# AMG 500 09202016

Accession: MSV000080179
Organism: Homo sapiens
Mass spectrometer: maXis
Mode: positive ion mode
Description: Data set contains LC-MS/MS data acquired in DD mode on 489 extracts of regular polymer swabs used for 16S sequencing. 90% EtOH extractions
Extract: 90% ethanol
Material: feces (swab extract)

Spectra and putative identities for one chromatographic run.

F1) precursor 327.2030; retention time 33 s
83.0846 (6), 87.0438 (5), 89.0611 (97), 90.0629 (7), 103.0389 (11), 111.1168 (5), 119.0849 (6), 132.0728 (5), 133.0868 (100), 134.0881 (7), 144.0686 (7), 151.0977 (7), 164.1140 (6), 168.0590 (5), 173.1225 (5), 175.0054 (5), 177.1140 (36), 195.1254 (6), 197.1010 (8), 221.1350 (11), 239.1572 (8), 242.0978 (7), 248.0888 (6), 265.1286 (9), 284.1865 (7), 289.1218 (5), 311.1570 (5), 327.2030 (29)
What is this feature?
Assigned ions: 133.0868 C6H13O3+, 89.0611 C4H9O2+. [M+H]+ of C14H30O8: heptaethylene glycol, OCCOCCOCCOCCOCCOCCOCCO, or an isomer much like it. Class: Organooxygen compounds. Confidence 0.90.
Chance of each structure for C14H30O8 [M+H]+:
  heptaethylene glycol, OCCOCCOCCOCCOCCOCCOCCO (0.44)
  not listed (0.56)

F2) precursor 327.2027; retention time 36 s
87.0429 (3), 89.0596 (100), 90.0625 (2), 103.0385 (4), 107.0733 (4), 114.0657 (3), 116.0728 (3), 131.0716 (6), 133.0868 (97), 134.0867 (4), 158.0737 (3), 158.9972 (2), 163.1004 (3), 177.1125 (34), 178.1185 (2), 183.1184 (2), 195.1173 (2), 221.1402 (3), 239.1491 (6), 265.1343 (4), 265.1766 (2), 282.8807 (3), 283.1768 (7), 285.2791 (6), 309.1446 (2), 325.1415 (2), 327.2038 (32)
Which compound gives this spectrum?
Assigned ions: 133.0868 C6H13O3+, 89.0596 C4H9O2+. Ion formula C14H31O8+; adduct and structure open. Class: Organooxygen compounds. Confidence 1.00.

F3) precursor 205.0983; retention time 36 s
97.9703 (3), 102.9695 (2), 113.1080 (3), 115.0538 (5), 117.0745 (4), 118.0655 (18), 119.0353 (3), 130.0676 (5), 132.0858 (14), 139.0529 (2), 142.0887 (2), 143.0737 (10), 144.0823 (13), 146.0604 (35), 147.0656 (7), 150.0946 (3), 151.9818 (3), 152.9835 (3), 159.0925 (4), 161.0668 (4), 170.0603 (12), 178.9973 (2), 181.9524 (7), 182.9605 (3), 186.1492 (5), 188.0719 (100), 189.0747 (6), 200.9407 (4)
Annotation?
Losses: H3N (ammonia) to 188.0719. Formula C11H12N2O2, ion [M+H]+. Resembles Tryptophan (c1(CC(N)C(=O)O)c[nH]c2ccccc12) but not peak for peak; possibly an isomer. Could also be O=C(O)CNCc1c[nH]c2ccccc12.

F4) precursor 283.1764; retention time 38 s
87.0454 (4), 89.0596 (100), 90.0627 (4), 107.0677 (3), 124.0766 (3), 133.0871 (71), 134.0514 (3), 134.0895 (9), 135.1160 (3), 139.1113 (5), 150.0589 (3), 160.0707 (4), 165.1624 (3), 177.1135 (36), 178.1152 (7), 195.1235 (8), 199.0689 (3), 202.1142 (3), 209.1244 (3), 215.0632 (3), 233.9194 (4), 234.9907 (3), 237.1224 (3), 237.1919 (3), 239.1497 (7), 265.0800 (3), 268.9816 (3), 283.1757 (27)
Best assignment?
Level 3: C12H26O7 | [M+H]+ | Hexaethylene glycol or isomer | OCCOCCOCCOCCOCCOCCO

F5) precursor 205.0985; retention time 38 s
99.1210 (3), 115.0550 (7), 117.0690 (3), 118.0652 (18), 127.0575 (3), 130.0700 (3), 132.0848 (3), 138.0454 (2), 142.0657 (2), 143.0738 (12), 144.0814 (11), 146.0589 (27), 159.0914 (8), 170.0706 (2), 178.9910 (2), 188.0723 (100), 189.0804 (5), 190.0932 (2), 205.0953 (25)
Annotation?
Main product ions: 188.0723 C11H10NO2+, 144.0814 C10H10N+, 118.0652 C8H8N+. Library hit: Tryptophan; C11H12N2O2; [M+H]+; NC(Cc1c[nH]c2ccccc12)C(=O)O. Could also be O=C(O)CNCc1c[nH]c2ccccc12. (Organoheterocyclic compounds > Indoles and derivatives)

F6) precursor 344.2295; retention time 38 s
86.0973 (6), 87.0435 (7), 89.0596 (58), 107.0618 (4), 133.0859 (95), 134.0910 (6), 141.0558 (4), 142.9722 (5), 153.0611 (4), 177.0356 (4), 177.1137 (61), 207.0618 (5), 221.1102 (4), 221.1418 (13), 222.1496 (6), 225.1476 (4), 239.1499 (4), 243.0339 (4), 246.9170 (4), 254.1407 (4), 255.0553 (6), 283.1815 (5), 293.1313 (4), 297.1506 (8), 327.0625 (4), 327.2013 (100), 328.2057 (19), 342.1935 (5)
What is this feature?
Assigned ions: 327.2013 C14H31O8+, 133.0859 C6H13O3+. [M+NH4]+ of C14H30O8: heptaethylene glycol, OCCOCCOCCOCCOCCOCCOCCO, or an isomer much like it. Class: Organooxygen compounds. Confidence 0.93.
Chance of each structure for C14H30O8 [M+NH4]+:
  heptaethylene glycol, OCCOCCOCCOCCOCCOCCOCCO (0.45)
  not listed (0.55)

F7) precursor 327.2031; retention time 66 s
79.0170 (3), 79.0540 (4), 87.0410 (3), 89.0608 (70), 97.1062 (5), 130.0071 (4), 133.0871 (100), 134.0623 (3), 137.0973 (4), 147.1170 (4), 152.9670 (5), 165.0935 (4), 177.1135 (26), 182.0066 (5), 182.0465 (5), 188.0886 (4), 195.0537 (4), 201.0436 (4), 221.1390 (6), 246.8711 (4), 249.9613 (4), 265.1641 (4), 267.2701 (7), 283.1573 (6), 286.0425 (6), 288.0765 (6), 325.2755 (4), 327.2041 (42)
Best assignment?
Fragment formulas: 221.1390 C10H21O5+, 177.1135 C8H17O4+, 137.0973 C9H13O+, 133.0871 C6H13O3+, 89.0608 C4H9O2+, 79.0540 C6H7+. C14H30O8, seen as [M+H]+; assigned to heptaethylene glycol, OCCOCCOCCOCCOCCOCCOCCO. Class: Organooxygen compounds. Confidence 1.00.
Chance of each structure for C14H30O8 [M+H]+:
  heptaethylene glycol, OCCOCCOCCOCCOCCOCCOCCO (1.00)
  not listed (0.00)

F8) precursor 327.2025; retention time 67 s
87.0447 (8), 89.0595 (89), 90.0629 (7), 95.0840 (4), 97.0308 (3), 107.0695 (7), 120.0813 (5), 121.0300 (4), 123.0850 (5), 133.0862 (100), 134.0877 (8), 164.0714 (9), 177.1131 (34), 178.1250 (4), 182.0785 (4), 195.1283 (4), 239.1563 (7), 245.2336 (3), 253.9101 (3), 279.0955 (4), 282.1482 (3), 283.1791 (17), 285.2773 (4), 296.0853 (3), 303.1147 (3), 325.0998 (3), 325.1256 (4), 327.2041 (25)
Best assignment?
Main product ions: 177.1131 C8H17O4+, 133.0862 C6H13O3+, 89.0595 C4H9O2+, 87.0447 C4H7O2+. [M+H]+ of C14H30O8: heptaethylene glycol, OCCOCCOCCOCCOCCOCCOCCO, or an isomer much like it. Class: Organooxygen compounds. Confidence 0.94.
Chance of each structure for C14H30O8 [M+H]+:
  heptaethylene glycol, OCCOCCOCCOCCOCCOCCOCCO (0.46)
  not listed (0.54)

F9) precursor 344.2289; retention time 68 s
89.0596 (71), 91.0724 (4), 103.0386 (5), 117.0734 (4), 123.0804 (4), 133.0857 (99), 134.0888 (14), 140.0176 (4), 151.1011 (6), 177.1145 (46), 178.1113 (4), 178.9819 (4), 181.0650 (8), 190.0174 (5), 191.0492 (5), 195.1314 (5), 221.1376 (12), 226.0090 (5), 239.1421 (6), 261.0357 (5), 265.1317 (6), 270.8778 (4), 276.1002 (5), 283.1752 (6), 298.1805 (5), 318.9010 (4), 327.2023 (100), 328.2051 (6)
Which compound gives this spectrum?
Assigned ions: 327.2023 C14H31O8+, 133.0857 C6H13O3+. Ion formula C14H34NO8+; adduct and structure open. Confidence 1.00.

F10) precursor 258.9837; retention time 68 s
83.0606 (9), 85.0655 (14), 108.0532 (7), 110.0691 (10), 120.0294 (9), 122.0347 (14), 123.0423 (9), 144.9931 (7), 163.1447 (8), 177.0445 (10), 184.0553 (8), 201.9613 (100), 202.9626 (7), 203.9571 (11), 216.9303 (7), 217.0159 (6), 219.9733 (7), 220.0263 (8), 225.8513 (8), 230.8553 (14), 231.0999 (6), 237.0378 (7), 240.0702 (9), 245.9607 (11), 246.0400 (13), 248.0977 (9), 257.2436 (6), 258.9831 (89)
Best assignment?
Fragment formulas: 201.9613 C5H5BrN3O+, 122.0347 C5H4N3O+. C7H7BrN4O2, seen as [M+H]+; assigned to 8-Bromotheophylline, Cn1c(=O)c2[nH]c(Br)nc2n(C)c1=O. Class: Imidazopyrimidines. Confidence 0.98.
Chance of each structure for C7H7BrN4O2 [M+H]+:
  8-Bromotheophylline, Cn1c(=O)c2[nH]c(Br)nc2n(C)c1=O (0.98)
  not listed (0.02)

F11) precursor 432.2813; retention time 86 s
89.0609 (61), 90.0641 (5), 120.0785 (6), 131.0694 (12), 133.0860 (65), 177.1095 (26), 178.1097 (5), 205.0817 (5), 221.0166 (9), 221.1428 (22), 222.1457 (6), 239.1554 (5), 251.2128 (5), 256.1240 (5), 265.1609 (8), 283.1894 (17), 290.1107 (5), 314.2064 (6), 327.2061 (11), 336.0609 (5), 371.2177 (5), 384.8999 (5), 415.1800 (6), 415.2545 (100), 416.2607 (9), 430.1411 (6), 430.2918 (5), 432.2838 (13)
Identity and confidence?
Peaks explained: 415.2545 C18H39O10+, 133.0860 C6H13O3+. Ion formula C18H42NO10+; adduct and structure open. Confidence 1.00.

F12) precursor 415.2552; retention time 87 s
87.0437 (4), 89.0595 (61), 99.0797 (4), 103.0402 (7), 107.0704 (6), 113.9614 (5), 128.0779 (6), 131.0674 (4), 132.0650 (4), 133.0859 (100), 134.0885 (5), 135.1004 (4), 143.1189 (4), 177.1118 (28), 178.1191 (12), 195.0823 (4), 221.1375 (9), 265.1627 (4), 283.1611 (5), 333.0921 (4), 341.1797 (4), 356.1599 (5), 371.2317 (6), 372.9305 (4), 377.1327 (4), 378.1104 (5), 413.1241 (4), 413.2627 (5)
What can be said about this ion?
Fragment formulas: 177.1118 C8H17O4+, 133.0859 C6H13O3+, 107.0704 C4H11O3+, 89.0595 C4H9O2+. [M+H]+ of C18H38O10. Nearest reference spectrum Nonaethylene glycol, OCCOCCOCCOCCOCCOCCOCCOCCOCCO; the fit is partial, so an isomer is as likely. Possibly an in-source product of F11.

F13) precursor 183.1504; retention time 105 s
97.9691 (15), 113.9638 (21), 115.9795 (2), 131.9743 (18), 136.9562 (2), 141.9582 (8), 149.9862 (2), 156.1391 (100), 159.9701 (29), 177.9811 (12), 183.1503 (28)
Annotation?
C10H19N2O+; most likely C10H18N2O as [M+H]+. No structure assigned. Confidence 0.92.

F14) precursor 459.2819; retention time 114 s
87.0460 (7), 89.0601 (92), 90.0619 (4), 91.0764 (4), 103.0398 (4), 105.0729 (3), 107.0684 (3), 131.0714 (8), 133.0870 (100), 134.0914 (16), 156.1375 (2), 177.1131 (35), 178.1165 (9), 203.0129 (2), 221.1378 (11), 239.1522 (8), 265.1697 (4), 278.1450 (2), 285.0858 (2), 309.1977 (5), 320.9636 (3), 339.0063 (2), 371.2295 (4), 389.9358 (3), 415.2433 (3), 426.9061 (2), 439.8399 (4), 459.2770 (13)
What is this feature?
Main product ions: 177.1131 C8H17O4+, 133.0870 C6H13O3+, 89.0601 C4H9O2+. [M+H]+ of C20H42O11. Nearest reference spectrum decaethylene glycol, C(CO)OCCOCCOCCOCCOCCOCCOCCOCCOCCO; the fit is partial, so an isomer is as likely. Compound class: Organic oxygen compounds > Organooxygen compounds.

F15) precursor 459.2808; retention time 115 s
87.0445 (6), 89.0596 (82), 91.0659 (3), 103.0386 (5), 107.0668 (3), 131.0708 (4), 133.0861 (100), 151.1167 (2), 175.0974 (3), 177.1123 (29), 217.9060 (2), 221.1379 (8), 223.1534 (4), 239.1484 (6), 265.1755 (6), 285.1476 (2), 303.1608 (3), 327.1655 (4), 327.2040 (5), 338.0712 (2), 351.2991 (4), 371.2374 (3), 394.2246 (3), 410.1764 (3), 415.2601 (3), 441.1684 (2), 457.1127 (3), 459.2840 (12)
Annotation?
Fragments: 133.0861 C6H13O3+, 89.0596 C4H9O2+. Level 3: C20H42O11 | [M+H]+ | decaethylene glycol or isomer | OCCOCCOCCOCCOCCOCCOCCOCCOCCOCCO. Compound class: Organooxygen compounds.

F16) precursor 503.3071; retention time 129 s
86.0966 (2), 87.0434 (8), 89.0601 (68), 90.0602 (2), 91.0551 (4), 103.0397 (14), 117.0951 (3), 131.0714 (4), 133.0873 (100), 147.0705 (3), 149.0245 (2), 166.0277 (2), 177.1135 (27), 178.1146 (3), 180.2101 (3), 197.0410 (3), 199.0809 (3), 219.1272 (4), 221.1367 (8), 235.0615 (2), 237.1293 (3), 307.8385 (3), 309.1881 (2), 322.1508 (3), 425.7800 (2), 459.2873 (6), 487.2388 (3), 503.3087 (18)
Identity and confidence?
Assigned ions: 177.1135 C8H17O4+, 133.0873 C6H13O3+, 89.0601 C4H9O2+, 87.0434 C4H7O2+. Level 3: C22H46O12 | [M+H]+ | undecaethylene glycol or isomer | OCCOCCOCCOCCOCCOCCOCCOCCOCCOCCOCCO. Class: Organooxygen compounds.

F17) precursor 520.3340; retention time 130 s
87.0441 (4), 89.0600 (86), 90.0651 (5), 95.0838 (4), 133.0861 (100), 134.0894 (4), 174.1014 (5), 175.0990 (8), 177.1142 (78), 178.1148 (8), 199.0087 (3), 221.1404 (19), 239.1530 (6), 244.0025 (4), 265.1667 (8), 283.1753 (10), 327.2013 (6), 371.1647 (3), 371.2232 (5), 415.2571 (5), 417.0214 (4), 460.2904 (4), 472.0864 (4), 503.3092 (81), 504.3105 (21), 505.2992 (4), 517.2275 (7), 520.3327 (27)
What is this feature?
Losses: H3N (ammonia) to 503.3092. Tentative: undecaethylene glycol (C22H46O12, [M+NH4]+), OCCOCCOCCOCCOCCOCCOCCOCCOCCOCCOCCO, or a close isomer.

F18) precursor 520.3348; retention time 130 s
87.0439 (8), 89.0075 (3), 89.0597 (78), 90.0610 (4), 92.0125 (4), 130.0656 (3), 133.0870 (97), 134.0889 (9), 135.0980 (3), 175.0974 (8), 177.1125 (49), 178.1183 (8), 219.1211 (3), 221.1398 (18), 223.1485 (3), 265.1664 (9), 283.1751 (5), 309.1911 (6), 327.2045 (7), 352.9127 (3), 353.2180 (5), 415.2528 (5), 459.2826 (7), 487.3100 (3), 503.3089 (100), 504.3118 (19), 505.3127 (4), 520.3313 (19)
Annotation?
Fragments: 503.3089 C22H47O12+, 133.0870 C6H13O3+. Level 3: C22H46O12 | [M+NH4]+ | undecaethylene glycol or isomer | OCCOCCOCCOCCOCCOCCOCCOCCOCCOCCOCCO. Belongs to Organic oxygen compounds / Organooxygen compounds.

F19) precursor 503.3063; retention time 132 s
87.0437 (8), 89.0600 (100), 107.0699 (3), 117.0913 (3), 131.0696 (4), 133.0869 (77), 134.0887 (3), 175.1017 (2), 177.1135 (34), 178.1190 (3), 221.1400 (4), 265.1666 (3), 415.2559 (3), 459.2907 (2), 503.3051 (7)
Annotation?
Fragments: 133.0869 C6H13O3+, 89.0600 C4H9O2+. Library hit: undecaethylene glycol; C22H46O12; [M+H]+; C(CO)OCCOCCOCCOCCOCCOCCOCCOCCOCCOCCO. (Organooxygen compounds) Co-elutes with F17, which gives this ion as a fragment: possibly formed in the source.

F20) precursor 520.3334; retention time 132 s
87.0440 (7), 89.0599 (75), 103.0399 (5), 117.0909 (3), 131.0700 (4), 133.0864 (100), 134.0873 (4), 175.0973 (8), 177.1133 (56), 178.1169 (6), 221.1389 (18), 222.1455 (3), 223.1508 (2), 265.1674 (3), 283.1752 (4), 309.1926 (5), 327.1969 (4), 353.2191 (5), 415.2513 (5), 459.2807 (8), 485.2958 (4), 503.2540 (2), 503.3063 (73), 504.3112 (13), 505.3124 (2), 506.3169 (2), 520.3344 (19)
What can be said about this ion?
Fragment formulas: 133.0864 C6H13O3+, 89.0599 C4H9O2+. Formula C22H46O12, ion [M+NH4]+. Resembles undecaethylene glycol (OCCOCCOCCOCCOCCOCCOCCOCCOCCOCCOCCO) but not peak for peak; possibly an isomer. Class: Organic oxygen compounds > Organooxygen compounds.

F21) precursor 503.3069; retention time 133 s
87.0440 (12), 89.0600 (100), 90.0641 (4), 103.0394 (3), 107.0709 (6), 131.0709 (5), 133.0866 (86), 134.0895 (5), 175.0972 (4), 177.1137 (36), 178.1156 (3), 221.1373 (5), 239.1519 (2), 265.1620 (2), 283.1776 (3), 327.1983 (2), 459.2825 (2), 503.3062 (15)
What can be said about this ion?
Fragments: 177.1137 C8H17O4+, 133.0866 C6H13O3+, 131.0709 C6H11O3+, 107.0709 C4H11O3+, 89.0600 C4H9O2+, 87.0440 C4H7O2+. Level 2: undecaethylene glycol | C22H46O12 | [M+H]+ | OCCOCCOCCOCCOCCOCCOCCOCCOCCOCCOCCO May be an in-source fragment of F17.

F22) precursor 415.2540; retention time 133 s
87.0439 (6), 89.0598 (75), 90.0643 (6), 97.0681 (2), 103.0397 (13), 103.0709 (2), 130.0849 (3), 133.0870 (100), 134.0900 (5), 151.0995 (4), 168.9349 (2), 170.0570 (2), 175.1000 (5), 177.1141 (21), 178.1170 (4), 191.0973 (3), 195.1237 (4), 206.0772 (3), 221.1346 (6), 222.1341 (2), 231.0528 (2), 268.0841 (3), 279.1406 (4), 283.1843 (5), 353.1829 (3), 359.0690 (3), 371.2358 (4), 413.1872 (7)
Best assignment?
Main product ions: 177.1141 C8H17O4+, 133.0870 C6H13O3+, 89.0598 C4H9O2+. Level 3: C18H38O10 | [M+H]+ | Nonaethylene glycol or isomer | C(COCCOCCOCCOCCOCCOCCO)OCCOCCO
